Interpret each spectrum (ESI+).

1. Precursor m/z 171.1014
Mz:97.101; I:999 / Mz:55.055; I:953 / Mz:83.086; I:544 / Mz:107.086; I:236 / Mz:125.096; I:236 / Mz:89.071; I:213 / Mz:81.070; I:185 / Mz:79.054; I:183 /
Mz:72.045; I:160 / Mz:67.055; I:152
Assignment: Composition C9H15O3+; not identified further. Class: Lactones. RT 3.1 min.
Assigned peaks: 55.055 C4H7+; 67.055 C5H7+; 79.054 C6H7+ (C3H8O3 lost); 81.070 C6H9+ (C3H6O3 lost); 83.086 C6H11+ (C3H4O3 lost); 97.101 C7H13+ (C2H2O3 lost); 107.086 C8H11+ (CH2O2 + H2O lost); 125.096 C8H13O+ (CH2O2 lost)

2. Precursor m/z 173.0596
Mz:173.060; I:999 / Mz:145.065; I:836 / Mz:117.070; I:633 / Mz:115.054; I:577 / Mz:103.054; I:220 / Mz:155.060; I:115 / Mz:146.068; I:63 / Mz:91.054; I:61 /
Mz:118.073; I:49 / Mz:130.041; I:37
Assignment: Composition C11H9O2+; not identified further. RT 3.2 min.
Assigned peaks: 91.054 C7H7+ (C4H2O2 lost); 103.054 C8H7+ (C3H2O2 lost); 115.054 C9H7+ (C2H2O2 lost); 117.070 C9H9+ (C2O2 lost); 145.065 C10H9O+ (CO lost); 173.060 precursor

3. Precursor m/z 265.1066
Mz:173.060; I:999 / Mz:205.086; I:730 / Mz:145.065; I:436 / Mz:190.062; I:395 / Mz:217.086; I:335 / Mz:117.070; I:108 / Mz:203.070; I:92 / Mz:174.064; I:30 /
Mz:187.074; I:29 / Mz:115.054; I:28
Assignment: Composition C14H17O5+; not identified further. RT 3.2 min.
Assigned peaks: 117.070 C9H9+; 145.065 C10H9O+; 173.060 C11H9O2+ (C3H8O3 lost); 190.062 C11H10O3+•; 203.070 C12H11O3+ (C2H6O2 lost); 205.086 C12H13O3+ (C2H4O2 lost); 217.086 C13H13O3+ (CH4O2 lost)

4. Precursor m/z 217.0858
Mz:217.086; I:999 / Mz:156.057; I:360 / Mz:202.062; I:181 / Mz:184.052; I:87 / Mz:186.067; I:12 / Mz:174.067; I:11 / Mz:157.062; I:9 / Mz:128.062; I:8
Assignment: Composition C13H13O3+; not identified further. RT 3.2 min.
Assigned peaks: 156.057 C11H8O+•; 184.052 C12H8O2+•; 202.062 C12H10O3+•; 217.086 precursor

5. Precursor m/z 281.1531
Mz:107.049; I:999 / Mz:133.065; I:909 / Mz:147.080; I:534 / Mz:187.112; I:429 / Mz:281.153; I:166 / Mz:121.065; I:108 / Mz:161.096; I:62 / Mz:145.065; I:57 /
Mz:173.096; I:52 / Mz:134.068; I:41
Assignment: Composition C19H21O2+; not identified further. RT 3.3 min.
Assigned peaks: 107.049 C7H7O+; 121.065 C8H9O+; 133.065 C9H9O+; 145.065 C10H9O+; 147.080 C10H11O+; 161.096 C11H13O+; 173.096 C12H13O+; 187.112 C13H15O+ (C6H6O lost); 281.153 precursor

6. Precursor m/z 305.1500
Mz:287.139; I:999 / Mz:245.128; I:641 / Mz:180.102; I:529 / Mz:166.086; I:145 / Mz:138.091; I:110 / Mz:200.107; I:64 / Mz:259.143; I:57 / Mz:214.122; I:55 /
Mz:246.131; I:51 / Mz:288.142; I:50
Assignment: Ion C16H21N2O4+, likely [M+H]+ of C16H20N2O4; structure open. RT 3.4 min.
Assigned peaks: 138.091 C8H12NO+; 166.086 C9H12NO2+; 180.102 C10H14NO2+; 200.107 C13H14NO+; 214.122 C14H16NO+ (C2H5NO3 lost); 245.128 C14H17N2O2+ (C2H4O2 lost); 259.143 C15H19N2O2+ (CH2O2 lost); 287.139 C16H19N2O3+ (H2O lost)

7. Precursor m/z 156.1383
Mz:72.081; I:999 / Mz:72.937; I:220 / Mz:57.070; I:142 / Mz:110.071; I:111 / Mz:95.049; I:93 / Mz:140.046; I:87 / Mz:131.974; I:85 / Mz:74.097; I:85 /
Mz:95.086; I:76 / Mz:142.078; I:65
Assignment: Composition C9H18NO+; not identified further. RT 3.4 min.
Assigned peaks: 57.070 C4H9+ (C5H9NO lost); 72.081 C4H10N+ (C5H8O lost); 74.097 C4H12N+ (C5H6O lost); 95.086 C7H11+ (C2H7NO lost)

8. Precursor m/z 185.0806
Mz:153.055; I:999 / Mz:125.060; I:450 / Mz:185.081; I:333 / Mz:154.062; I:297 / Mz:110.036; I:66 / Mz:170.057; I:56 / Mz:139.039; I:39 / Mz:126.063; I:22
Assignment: [M+H]+, C9H12O4, COc1cc(O)cc(OC)c1OC, 3,4,5-Trimethoxyphenol [level 2]. (Phenols). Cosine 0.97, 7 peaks. RT 3.4 min.
Assigned peaks: 125.060 C7H9O2+ (C2H4O2 lost); 139.039 C7H7O3+ (C2H6O lost); 153.055 C8H9O3+ (CH4O lost); 154.062 C8H10O3+•; 185.081 precursor

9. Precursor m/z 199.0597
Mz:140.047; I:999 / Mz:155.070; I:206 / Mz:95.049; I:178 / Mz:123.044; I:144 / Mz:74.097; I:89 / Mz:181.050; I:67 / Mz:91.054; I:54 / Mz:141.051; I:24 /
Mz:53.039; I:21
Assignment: [M+H]+ of Syringic acid (C9H10O5); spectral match. c1(C(=O)O)cc(OC)c(O)c(OC)c1 Stereochemistry is not determined. Class: Benzenoids / Benzene and substituted derivatives. RT 3.4 min.
Assigned peaks: 53.039 C4H5+; 95.049 C6H7O+; 123.044 C7H7O2+ (C2H4O3 lost); 140.047 C7H8O3+•; 155.070 C8H11O3+ (CO2 lost); 181.050 C9H9O4+ (H2O lost)

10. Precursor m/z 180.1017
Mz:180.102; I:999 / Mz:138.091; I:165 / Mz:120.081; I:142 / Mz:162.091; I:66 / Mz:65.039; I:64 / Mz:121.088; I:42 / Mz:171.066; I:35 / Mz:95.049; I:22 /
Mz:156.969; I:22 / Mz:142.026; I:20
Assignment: Composition C10H14NO2+; not identified further. RT 3.5 min.
Assigned peaks: 65.039 C5H5+; 95.049 C6H7O+ (C4H7NO lost); 120.081 C8H10N+ (C2H4O2 lost); 121.088 C8H11N+•; 138.091 C8H12NO+ (C2H2O lost); 162.091 C10H12NO+ (H2O lost); 180.102 precursor

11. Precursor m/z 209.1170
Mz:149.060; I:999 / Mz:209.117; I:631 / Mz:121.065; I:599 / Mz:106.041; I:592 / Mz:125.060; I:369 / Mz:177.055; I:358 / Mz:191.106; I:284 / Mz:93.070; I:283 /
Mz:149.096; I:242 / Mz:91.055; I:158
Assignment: Composition C12H17O3+; not identified further. RT 3.5 min.
Assigned peaks: 91.055 C7H7+; 93.070 C7H9+; 106.041 C7H6O+•; 121.065 C8H9O+ (C4H8O2 lost); 125.060 C7H9O2+ (C5H8O lost); 149.060 C9H9O2+ (C3H8O lost); 149.096 C10H13O+ (C2H4O2 lost); 191.106 C12H15O2+ (H2O lost); 209.117 precursor

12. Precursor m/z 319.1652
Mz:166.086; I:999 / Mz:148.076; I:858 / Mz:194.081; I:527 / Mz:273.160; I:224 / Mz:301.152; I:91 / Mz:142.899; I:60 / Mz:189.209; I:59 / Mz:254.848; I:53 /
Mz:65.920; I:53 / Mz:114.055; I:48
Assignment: Ion C17H23N2O4+, likely [M+H]+ of C17H22N2O4; structure open. RT 3.5 min.
Assigned peaks: 114.055 C5H8NO2+; 148.076 C9H10NO+; 166.086 C9H12NO2+; 194.081 C10H12NO3+; 273.160 C16H21N2O2+ (CH2O2 lost)

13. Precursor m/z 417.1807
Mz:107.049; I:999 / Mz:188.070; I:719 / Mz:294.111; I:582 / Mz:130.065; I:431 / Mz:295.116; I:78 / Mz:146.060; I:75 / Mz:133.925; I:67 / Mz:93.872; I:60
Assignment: Ion C25H25N2O4+, likely [M+H]+ of C25H24N2O4; structure open. RT 3.6 min.
Assigned peaks: 107.049 C7H7O+; 130.065 C9H8N+; 146.060 C9H8NO+; 188.070 C11H10NO2+; 294.111 C18H16NO3+

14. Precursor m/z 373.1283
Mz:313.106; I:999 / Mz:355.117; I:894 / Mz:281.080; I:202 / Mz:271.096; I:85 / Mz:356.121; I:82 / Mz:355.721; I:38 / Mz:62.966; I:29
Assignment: Ion C20H21O7+, likely [M+H]+ of C20H20O7; structure open. RT 3.6 min.
Assigned peaks: 271.096 C16H15O4+; 281.080 C17H13O4+ (C3H8O3 lost); 313.106 C18H17O5+ (C2H4O2 lost); 355.117 C20H19O6+ (H2O lost)

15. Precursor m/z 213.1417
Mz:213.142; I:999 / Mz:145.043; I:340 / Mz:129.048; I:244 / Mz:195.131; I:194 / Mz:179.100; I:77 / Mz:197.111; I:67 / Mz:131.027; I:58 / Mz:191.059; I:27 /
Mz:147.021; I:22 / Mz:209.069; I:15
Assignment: Unassigned. RT 3.6 min.

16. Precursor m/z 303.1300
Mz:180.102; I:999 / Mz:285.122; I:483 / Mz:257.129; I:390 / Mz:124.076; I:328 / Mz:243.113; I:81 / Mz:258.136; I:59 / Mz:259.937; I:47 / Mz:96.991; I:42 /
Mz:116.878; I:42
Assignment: Not annotated. RT 3.6 min.

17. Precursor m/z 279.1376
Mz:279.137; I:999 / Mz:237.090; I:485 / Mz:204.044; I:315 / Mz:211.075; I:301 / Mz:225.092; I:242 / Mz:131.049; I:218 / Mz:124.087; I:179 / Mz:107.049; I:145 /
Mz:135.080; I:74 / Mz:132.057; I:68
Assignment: Composition C19H19O2+; not identified further. This ion alone may not settle the call. RT 3.6 min.
Assigned peaks: 107.049 C7H7O+; 131.049 C9H7O+; 132.057 C9H8O+•; 135.080 C9H11O+; 211.075 C14H11O2+ (C5H8 lost); 225.092 C15H13O2+ (C4H6 lost); 237.090 C16H13O2+ (C3H6 lost); 279.137 precursor

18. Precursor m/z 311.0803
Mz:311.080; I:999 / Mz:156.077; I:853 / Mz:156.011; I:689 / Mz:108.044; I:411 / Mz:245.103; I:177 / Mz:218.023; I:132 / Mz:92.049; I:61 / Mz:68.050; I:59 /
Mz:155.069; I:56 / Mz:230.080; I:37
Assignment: Level 2: Sulfadimethoxine | C12H14N4O4S | [M+H]+ | COc1cc(NS(=O)(=O)c2ccc(N)cc2)nc(OC)n1. Compound class: Benzenoids / Benzene and substituted derivatives. RT 3.7 min.
Assigned peaks: 92.049 C6H6N+ from *c1ccc(N)cc1; 108.044 C6H6NO+; 156.011 C6H6NO2S+ from *S(=O)(=O)c1ccc(N)cc1; 156.077 C6H10N3O2+ from *Nc1cc(OC)nc(OC)n1; 218.023 C6H8N3O4S+ from *S(=O)(=O)Nc1cc(OC)nc(OC)n1; 245.103 C12H13N4O2+ (H2O2S lost); 311.080 precursor

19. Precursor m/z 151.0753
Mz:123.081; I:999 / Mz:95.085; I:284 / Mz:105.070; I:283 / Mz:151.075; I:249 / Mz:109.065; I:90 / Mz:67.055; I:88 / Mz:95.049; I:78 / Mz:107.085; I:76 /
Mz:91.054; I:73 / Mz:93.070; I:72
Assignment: Composition C9H11O2+; not identified further. RT 3.7 min.
Ranked candidates for C9H12O3 [M+H-H2O]+: 4-(cyclopenten-1-yl)-4-oxobutanoic acid, O=C(O)CCC(=O)C1=CCCC1 12%; 3-(4-oxocyclohex-2-en-1-yl)propanoic acid, O=C(O)CCC1C=CC(=O)CC1 8%; other 80%
Assigned peaks: 67.055 C5H7+ (C4H4O2 lost); 91.054 C7H7+ (C2H4O2 lost); 93.070 C7H9+ (C2H2O2 lost); 95.049 C6H7O+ (C3H4O lost); 95.085 C7H11+ (C2O2 lost); 105.070 C8H9+ (CH2O2 lost); 107.085 C8H11+ (CO2 lost); 109.065 C7H9O+ (C2H2O lost); 123.081 C8H11O+ (CO lost); 151.075 precursor

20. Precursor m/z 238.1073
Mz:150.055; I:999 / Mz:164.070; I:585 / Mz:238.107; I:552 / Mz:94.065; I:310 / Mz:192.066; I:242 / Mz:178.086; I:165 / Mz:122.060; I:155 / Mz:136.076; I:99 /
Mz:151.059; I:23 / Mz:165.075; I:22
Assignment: Composition C12H16NO4+; not identified further. RT 3.8 min.
Assigned peaks: 94.065 C6H8N+; 122.060 C7H8NO+; 136.076 C8H10NO+; 150.055 C8H8NO2+ (C4H8O2 lost); 164.070 C9H10NO2+ (C3H6O2 lost); 178.086 C10H12NO2+ (C2H4O2 lost); 192.066 C10H10NO3+ (C2H6O lost); 238.107 precursor

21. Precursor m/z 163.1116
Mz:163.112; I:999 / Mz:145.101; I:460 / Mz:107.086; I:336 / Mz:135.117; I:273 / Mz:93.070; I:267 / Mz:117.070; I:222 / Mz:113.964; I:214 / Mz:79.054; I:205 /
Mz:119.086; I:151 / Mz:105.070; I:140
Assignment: Composition C11H15O+; not identified further. RT 3.9 min.
Assigned peaks: 79.054 C6H7+ (C5H8O lost); 93.070 C7H9+ (C4H6O lost); 105.070 C8H9+ (C3H6O lost); 107.086 C8H11+ (C3H4O lost); 117.070 C9H9+ (C2H6O lost); 119.086 C9H11+ (C2H4O lost); 135.117 C10H15+ (CO lost); 145.101 C11H13+ (H2O lost); 163.112 precursor

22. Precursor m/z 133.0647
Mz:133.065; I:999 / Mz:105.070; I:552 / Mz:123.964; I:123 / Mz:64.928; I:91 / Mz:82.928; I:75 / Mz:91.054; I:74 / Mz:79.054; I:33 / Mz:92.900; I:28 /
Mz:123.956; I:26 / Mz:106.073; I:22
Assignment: Composition C9H9O+; not identified further. RT 3.9 min.
Ranked candidates: indan-2-one, O=C1Cc2ccccc2C1 as [M+H]+ 5%; Phenylacetylcarbinol, CC(=O)C(O)c1ccccc1 as [M+H-H2O]+ 4%; 1-[4-(hydroxymethyl)phenyl]ethanone, CC(=O)c1ccc(CO)cc1 as [M+H-H2O]+ 4%; other 87%
Assigned peaks: 79.054 C6H7+ (C3H2O lost); 91.054 C7H7+ (C2H2O lost); 105.070 C8H9+ (CO lost); 133.065 precursor

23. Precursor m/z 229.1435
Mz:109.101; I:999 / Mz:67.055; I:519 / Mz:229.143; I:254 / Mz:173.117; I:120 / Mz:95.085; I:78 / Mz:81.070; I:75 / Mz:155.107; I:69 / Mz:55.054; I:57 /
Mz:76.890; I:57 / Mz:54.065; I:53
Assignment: Ion C12H21O4+, likely [M+H]+ of C12H20O4; structure open. RT 4.1 min.
Assigned peaks: 55.054 C4H7+; 67.055 C5H7+; 81.070 C6H9+; 95.085 C7H11+; 109.101 C8H13+; 155.107 C9H15O2+ (C3H6O2 lost); 173.117 C9H17O3+ (C3H4O lost); 229.143 precursor

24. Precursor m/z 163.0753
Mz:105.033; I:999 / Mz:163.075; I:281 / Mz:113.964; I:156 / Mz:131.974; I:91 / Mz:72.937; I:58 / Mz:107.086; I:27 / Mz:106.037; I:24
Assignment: Composition C10H11O2+; not identified further. RT 4.2 min.
Ranked candidates: Benzoylacetone, CC(=O)CC(=O)c1ccccc1 as [M+H]+ 30%; Allyl benzoate, C=CCOC(=O)c1ccccc1 as [M+H]+ 6%; 2-hydroxypropyl benzoate, CC(O)COC(=O)c1ccccc1 as [M+H-H2O]+ 5%; 3-hydroxypropyl benzoate, O=C(OCCCO)c1ccccc1 as [M+H-H2O]+ 3%; other 56%
Assigned peaks: 105.033 C7H5O+ (C3H6O lost); 163.075 precursor

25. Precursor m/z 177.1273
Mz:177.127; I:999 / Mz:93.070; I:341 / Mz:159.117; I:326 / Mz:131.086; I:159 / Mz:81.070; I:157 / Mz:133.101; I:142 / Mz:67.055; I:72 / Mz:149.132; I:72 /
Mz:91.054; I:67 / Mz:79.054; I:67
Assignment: Composition C12H17O+; not identified further. RT 4.2 min.
Assigned peaks: 67.055 C5H7+; 79.054 C6H7+ (C6H10O lost); 81.070 C6H9+ (C6H8O lost); 91.054 C7H7+ (C5H10O lost); 93.070 C7H9+ (C5H8O lost); 131.086 C10H11+ (C2H6O lost); 133.101 C10H13+ (C2H4O lost); 149.132 C11H17+ (CO lost); 159.117 C12H15+ (H2O lost); 177.127 precursor

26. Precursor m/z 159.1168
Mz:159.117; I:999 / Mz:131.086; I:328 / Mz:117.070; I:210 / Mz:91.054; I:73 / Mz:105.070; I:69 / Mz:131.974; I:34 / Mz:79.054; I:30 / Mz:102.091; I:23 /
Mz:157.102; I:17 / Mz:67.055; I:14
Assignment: Composition C12H15+; not identified further. RT 4.2 min.
Assigned peaks: 67.055 C5H7+ (C7H8 lost); 79.054 C6H7+ (C6H8 lost); 91.054 C7H7+ (C5H8 lost); 105.070 C8H9+ (C4H6 lost); 117.070 C9H9+ (C3H6 lost); 131.086 C10H11+ (C2H4 lost); 159.117 precursor

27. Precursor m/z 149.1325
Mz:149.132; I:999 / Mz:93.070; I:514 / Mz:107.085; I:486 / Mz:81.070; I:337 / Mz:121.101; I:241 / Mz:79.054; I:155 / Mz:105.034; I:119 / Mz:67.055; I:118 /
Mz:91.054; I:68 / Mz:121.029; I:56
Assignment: Composition C11H17+; not identified further. RT 4.2 min.
Assigned peaks: 67.055 C5H7+ (C6H10 lost); 79.054 C6H7+ (C5H10 lost); 81.070 C6H9+ (C5H8 lost); 91.054 C7H7+ (C4H10 lost); 93.070 C7H9+ (C4H8 lost); 107.085 C8H11+ (C3H6 lost); 121.101 C9H13+ (C2H4 lost); 149.132 precursor

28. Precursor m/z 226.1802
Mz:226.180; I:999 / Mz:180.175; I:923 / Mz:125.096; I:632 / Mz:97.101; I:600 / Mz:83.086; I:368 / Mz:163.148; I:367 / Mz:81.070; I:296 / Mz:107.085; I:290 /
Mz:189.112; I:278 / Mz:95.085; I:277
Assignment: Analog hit: FA 13:1;O2 | [M+H-H2O]+ | delta -0.9840 | +HN -O. Ion formula C13H24NO2+. Reads as O replaced by NH (such as acid to amide). The formula is firmer than the structure. RT 4.3 min.
Assigned peaks: 81.070 C6H9+; 83.086 C6H11+; 95.085 C7H11+; 97.101 C7H13+; 107.085 C8H11+; 125.096 C8H13O+; 163.148 C12H19+ (CH5NO2 lost); 180.175 C12H22N+ (CH2O2 lost); 226.180 precursor

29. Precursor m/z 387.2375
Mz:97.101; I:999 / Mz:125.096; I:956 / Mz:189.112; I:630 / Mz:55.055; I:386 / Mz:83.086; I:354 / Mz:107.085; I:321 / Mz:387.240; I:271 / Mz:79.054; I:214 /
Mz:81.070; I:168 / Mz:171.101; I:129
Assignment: Composition C20H35O7+; not identified further. RT 4.4 min.
Assigned peaks: 55.055 C4H7+; 79.054 C6H7+; 81.070 C6H9+; 83.086 C6H11+; 97.101 C7H13+; 107.085 C8H11+; 125.096 C8H13O+; 171.101 C9H15O3+; 189.112 C9H17O4+; 387.240 precursor

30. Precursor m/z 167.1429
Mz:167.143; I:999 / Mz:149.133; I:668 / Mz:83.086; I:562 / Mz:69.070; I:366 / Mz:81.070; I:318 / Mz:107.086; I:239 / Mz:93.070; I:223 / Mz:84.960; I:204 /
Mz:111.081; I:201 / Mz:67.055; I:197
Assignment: Composition C11H19O+; not identified further. RT 4.4 min.
Assigned peaks: 67.055 C5H7+; 69.070 C5H9+ (C6H10O lost); 81.070 C6H9+ (C5H10O lost); 83.086 C6H11+ (C5H8O lost); 93.070 C7H9+ (C4H10O lost); 107.086 C8H11+ (C3H8O lost); 111.081 C7H11O+ (C4H8 lost); 149.133 C11H17+ (H2O lost); 167.143 precursor

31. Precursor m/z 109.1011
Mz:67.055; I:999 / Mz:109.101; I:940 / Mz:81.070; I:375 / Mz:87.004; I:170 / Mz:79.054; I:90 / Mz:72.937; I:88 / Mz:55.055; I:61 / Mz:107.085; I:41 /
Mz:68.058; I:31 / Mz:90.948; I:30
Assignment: Composition C8H13+; not identified further. RT 4.4 min.
Assigned peaks: 55.055 C4H7+ (C4H6 lost); 67.055 C5H7+ (C3H6 lost); 79.054 C6H7+ (C2H6 lost); 81.070 C6H9+ (C2H4 lost); 109.101 precursor

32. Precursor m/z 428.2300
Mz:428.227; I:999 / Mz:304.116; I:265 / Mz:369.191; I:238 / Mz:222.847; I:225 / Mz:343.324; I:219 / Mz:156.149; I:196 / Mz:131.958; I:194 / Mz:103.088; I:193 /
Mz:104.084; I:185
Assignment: Not annotated. RT 4.4 min.

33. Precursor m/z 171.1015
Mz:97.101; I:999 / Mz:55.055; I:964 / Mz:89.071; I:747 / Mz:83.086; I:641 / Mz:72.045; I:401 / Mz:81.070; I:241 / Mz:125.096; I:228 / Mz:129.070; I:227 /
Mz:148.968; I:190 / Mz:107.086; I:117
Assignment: Composition C9H15O3+; not identified further. Class: Lactones. RT 4.4 min.
Assigned peaks: 55.055 C4H7+; 81.070 C6H9+ (C3H6O3 lost); 83.086 C6H11+ (C3H4O3 lost); 97.101 C7H13+ (C2H2O3 lost); 107.086 C8H11+ (CH2O2 + H2O lost); 125.096 C8H13O+ (CH2O2 lost)

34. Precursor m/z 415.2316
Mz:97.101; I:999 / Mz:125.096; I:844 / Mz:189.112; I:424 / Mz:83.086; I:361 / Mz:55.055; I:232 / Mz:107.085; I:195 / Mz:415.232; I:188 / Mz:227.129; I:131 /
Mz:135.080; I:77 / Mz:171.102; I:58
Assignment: Composition C21H35O8+; not identified further. RT 4.5 min.
Assigned peaks: 55.055 C4H7+; 83.086 C6H11+; 97.101 C7H13+; 107.085 C8H11+; 125.096 C8H13O+; 135.080 C9H11O+; 171.102 C9H15O3+; 189.112 C9H17O4+; 415.232 precursor

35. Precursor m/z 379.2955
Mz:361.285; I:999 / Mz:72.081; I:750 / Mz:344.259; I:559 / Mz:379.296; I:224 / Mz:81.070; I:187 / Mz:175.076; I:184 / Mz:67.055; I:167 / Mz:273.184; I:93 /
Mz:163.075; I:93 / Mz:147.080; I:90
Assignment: Ion C22H39N2O3+, likely [M+H]+ of C22H38N2O3; structure open. RT 4.6 min.
Assigned peaks: 67.055 C5H7+; 72.081 C4H10N+; 81.070 C6H9+; 147.080 C10H11O+; 163.075 C10H11O2+; 175.076 C11H11O2+; 344.259 C22H34NO2+ (H2O + NH3 lost); 361.285 C22H37N2O2+ (H2O lost); 379.296 precursor

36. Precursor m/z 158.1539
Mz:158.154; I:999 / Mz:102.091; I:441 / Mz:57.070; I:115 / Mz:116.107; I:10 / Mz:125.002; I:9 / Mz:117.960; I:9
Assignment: Ion C9H20NO+, likely [M+H]+ of C9H19NO; structure open. RT 4.6 min.
Assigned peaks: 57.070 C4H9+; 102.091 C5H12NO+ (C4H8 lost); 158.154 precursor

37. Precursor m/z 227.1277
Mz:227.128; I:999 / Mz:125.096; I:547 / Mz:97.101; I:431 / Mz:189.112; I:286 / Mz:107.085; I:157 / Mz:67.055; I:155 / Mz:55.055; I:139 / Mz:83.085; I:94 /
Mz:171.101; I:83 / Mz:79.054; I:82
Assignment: Composition C12H19O4+; not identified further. RT 4.6 min.
Assigned peaks: 55.055 C4H7+; 67.055 C5H7+; 79.054 C6H7+; 83.085 C6H11+; 97.101 C7H13+; 107.085 C8H11+; 125.096 C8H13O+; 171.101 C9H15O3+ (C3H4O lost); 189.112 C9H17O4+ (C3H2 lost); 227.128 precursor

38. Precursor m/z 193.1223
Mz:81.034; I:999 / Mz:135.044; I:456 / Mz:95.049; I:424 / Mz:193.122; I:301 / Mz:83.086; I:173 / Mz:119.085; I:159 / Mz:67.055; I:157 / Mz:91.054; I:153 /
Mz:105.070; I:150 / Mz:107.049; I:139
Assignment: Composition C12H17O2+; not identified further. RT 4.7 min.
Assigned peaks: 67.055 C5H7+; 81.034 C5H5O+; 83.086 C6H11+; 91.054 C7H7+; 95.049 C6H7O+ (C6H10O lost); 105.070 C8H9+ (C4H8O2 lost); 107.049 C7H7O+ (C5H10O lost); 119.085 C9H11+ (C3H6O2 lost); 135.044 C8H7O2+ (C4H10 lost); 193.122 precursor

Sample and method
Sample origin: Homo sapiens
Acquired on: Q Exactive
Sample metadata: treatment: sleep restriction/sleep loss; extract: ethanol-water (9:1); material: stool; time: visit 1; method: C18 reverse phase, positive mode, Q Exactive
Project: ONR Primary - Stool
Tags: metabolomics, GNPS, Humans, Sleep
